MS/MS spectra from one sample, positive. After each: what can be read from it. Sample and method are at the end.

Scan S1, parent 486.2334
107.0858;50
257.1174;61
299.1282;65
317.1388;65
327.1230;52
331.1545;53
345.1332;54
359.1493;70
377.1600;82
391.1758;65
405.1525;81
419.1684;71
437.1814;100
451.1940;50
C23H36NO10+; most likely C23H32O10 as [M+NH4]+. No structure assigned. RT 519 s.
Fragment ions: 107.0858: C8H11+; 257.1174: C16H17O3+; 359.1493: C20H23O6+; 377.1600: C20H25O7+; 391.1758: C21H27O7+ (loss of C2H9NO3); 437.1814: C22H29O9+ (loss of CH7NO)

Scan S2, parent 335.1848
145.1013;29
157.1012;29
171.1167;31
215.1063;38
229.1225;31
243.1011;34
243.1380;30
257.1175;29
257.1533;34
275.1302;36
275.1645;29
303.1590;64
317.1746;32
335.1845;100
Ion formula C19H27O5+; adduct and structure open. RT 522 s.
Fragment ions: 145.1013: C11H13+; 157.1012: C12H13+; 171.1167: C13H15+; 229.1225: C15H17O2+; 243.1380: C16H19O2+ (loss of C3H8O3); 257.1175: C16H17O3+ (loss of C3H10O2); 275.1645: C17H23O3+ (loss of C2H4O2); 303.1590: C18H23O4+ (loss of CH4O); 335.1845: precursor

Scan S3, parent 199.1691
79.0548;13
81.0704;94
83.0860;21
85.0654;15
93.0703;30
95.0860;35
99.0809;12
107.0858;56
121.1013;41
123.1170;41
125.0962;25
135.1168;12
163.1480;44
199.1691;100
Ion formula C12H23O2+; adduct and structure open. RT 523 s.
Fragment ions: 79.0548: C6H7+; 81.0704: C6H9+; 83.0860: C6H11+; 85.0654: C5H9O+; 93.0703: C7H9+; 95.0860: C7H11+; 99.0809: C6H11O+; 107.0858: C8H11+ (loss of C4H12O2); 121.1013: C9H13+ (loss of C3H10O2); 123.1170: C9H15+ (loss of C3H8O2); 125.0962: C8H13O+ (loss of C4H10O); 135.1168: C10H15+ (loss of C2H8O2); 163.1480: C12H19+ (loss of 2 H2O); 199.1691: precursor

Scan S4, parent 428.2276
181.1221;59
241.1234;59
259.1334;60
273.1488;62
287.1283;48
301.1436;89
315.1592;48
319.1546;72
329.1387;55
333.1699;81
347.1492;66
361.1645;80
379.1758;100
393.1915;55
C21H34NO8+; most likely C21H30O8 as [M+NH4]+. No structure assigned. RT 524 s.
Fragment ions: 181.1221: C11H17O2+; 301.1436: C18H21O4+; 315.1592: C19H23O4+; 319.1546: C18H23O5+; 329.1387: C19H21O5+ (loss of C2H13NO3); 333.1699: C19H25O5+ (loss of C2H9NO3); 347.1492: C19H23O6+ (loss of C2H11NO2); 361.1645: C20H25O6+ (loss of CH9NO2); 379.1758: C20H27O7+ (loss of CH7NO); 393.1915: C21H29O7+ (loss of H2O + NH3)

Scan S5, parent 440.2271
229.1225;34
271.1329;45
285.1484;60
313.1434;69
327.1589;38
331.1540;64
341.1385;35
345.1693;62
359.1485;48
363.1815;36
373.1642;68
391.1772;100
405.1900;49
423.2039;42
C22H34NO8+; most likely C22H30O8 as [M+NH4]+. No structure assigned. RT 525 s.
Fragment ions: 229.1225: C15H17O2+; 313.1434: C19H21O4+; 331.1540: C19H23O5+; 341.1385: C20H21O5+ (loss of C2H13NO3); 363.1815: C20H27O6+ (loss of C2H7NO2); 391.1772: C21H27O7+ (loss of CH7NO); 423.2039: C22H31O8+ (loss of NH3)

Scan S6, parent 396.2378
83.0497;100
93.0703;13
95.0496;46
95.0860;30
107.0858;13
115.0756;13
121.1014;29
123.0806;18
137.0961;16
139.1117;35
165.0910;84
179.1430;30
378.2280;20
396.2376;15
Ion formula C21H34NO6+; adduct and structure open. RT 527 s.
Fragment ions: 83.0497: C5H7O+; 93.0703: C7H9+; 95.0496: C6H7O+; 95.0860: C7H11+; 107.0858: C8H11+; 115.0756: C6H11O2+; 121.1014: C9H13+; 123.0806: C8H11O+; 137.0961: C9H13O+; 139.1117: C9H15O+; 165.0910: C10H13O2+; 179.1430: C12H19O+; 378.2280: C21H32NO5+ (loss of H2O); 396.2376: precursor

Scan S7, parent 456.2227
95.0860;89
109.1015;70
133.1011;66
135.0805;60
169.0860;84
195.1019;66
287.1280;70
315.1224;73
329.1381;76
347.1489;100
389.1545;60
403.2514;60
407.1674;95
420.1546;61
Ion formula C22H34NO9+; adduct and structure open. RT 527 s.
Fragment ions: 95.0860: C7H11+; 109.1015: C8H13+; 133.1011: C10H13+; 135.0805: C9H11O+; 169.0860: C9H13O3+; 195.1019: C11H15O3+; 347.1489: C19H23O6+

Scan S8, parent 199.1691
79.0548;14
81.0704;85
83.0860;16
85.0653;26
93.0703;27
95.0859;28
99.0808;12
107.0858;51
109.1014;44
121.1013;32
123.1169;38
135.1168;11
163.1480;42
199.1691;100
Ion formula C12H23O2+; adduct and structure open. RT 529 s.
Fragment ions: 79.0548: C6H7+; 81.0704: C6H9+; 83.0860: C6H11+; 85.0653: C5H9O+; 93.0703: C7H9+; 95.0859: C7H11+; 99.0808: C6H11O+; 107.0858: C8H11+ (loss of C4H12O2); 109.1014: C8H13+ (loss of C4H10O2); 121.1013: C9H13+ (loss of C3H10O2); 123.1169: C9H15+ (loss of C3H8O2); 135.1168: C10H15+ (loss of C2H8O2); 163.1480: C12H19+ (loss of 2 H2O); 199.1691: precursor

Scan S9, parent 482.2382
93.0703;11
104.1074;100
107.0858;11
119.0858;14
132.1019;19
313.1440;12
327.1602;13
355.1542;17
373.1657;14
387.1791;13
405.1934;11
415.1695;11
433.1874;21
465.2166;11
Ion formula C24H36NO9+; adduct and structure open. RT 532 s.
Fragment ions: 93.0703: C7H9+; 107.0858: C8H11+; 119.0858: C9H11+; 355.1542: C21H23O5+; 373.1657: C21H25O6+; 433.1874: C23H29O8+ (loss of CH7NO)

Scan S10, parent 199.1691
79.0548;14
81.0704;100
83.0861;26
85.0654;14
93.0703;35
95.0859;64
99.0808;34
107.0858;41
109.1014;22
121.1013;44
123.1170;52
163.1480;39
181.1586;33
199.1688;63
Ion formula C12H23O2+; adduct and structure open. RT 536 s.
Fragment ions: 79.0548: C6H7+; 81.0704: C6H9+; 83.0861: C6H11+; 85.0654: C5H9O+; 93.0703: C7H9+; 95.0859: C7H11+; 99.0808: C6H11O+; 107.0858: C8H11+ (loss of C4H12O2); 109.1014: C8H13+ (loss of C4H10O2); 121.1013: C9H13+ (loss of C3H10O2); 123.1170: C9H15+ (loss of C3H8O2); 163.1480: C12H19+ (loss of 2 H2O); 181.1586: C12H21O+ (loss of H2O); 199.1688: precursor

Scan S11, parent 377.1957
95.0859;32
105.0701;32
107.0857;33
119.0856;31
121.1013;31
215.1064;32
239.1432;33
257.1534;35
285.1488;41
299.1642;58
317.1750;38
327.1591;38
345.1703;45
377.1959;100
Ion formula C21H29O6+; adduct and structure open. Likely class: Prenol lipids. RT 540 s.
Fragment ions: 95.0859: C7H11+; 105.0701: C8H9+; 107.0857: C8H11+; 119.0856: C9H11+; 121.1013: C9H13+; 215.1064: C14H15O2+; 239.1432: C17H19O+; 285.1488: C18H21O3+ (loss of C3H8O3); 299.1642: C19H23O3+ (loss of C2H6O3); 317.1750: C19H25O4+ (loss of C2H4O2); 327.1591: C20H23O4+ (loss of CH6O2); 345.1703: C20H25O5+ (loss of CH4O); 377.1959: precursor

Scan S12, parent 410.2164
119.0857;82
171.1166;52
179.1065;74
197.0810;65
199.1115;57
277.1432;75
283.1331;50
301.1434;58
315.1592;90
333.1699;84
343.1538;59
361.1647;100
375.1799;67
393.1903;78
C21H32NO7+; most likely C21H28O7 as [M+NH4]+. No structure assigned. RT 541 s.
Fragment ions: 119.0857: C9H11+; 171.1166: C13H15+; 179.1065: C11H15O2+; 197.0810: C10H13O4+; 199.1115: C14H15O+; 283.1331: C18H19O3+; 301.1434: C18H21O4+; 315.1592: C19H23O4+ (loss of C2H9NO3); 333.1699: C19H25O5+ (loss of C2H7NO2); 361.1647: C20H25O6+ (loss of CH7NO)

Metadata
Source given for the study: environmental samples
Acquired on: Q Exactive
Extract: solid-phase extraction, PPL cartridge
Setting: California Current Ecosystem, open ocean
Material: seawater dissolved organic matter
Project: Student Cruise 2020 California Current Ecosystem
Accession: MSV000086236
